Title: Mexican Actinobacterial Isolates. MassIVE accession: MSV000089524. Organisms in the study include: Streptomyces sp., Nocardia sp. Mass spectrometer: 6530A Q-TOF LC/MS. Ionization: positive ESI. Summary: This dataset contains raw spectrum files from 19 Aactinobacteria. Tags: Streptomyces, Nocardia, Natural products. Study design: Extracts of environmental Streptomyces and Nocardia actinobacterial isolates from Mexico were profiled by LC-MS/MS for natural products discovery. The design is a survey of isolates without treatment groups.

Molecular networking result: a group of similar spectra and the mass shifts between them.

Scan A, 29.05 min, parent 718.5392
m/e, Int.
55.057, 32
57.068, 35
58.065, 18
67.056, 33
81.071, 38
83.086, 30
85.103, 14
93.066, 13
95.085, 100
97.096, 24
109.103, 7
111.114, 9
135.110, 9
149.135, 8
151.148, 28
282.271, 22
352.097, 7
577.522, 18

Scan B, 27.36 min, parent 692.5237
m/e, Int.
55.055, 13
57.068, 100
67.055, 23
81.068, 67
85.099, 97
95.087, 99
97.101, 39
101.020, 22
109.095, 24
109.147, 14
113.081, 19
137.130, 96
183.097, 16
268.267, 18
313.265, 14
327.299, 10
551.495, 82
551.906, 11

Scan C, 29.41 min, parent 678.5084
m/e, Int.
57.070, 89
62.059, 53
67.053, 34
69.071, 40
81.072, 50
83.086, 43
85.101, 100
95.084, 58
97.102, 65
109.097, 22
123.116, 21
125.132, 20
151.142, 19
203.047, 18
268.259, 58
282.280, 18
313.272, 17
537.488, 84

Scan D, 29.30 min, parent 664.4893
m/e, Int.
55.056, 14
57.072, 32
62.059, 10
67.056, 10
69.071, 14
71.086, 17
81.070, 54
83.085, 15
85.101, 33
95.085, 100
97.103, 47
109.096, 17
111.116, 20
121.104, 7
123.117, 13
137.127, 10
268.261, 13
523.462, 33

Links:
C = D +CH2 (14.019)
B = D +C2H4 (28.034)
A = D +C4H6 (54.050)

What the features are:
D: Lipid PE 30:0 (C35H70NO8P, [M+H]+); chains and positions are not fixed.
C: [M+H]+ of PE 31:0, C36H72NO8P (rule-based lipid annotation).
B: Fragment formulas: 85.099 C6H13+, 57.068 C4H9+. Fragments are those of a phosphatidylethanolamine. Mass fits PE 32:0, C37H74NO8P, as [M+H]+.
A: Lipid PE 34:1 (C39H76NO8P, [M+H]+); chains and positions are not fixed.
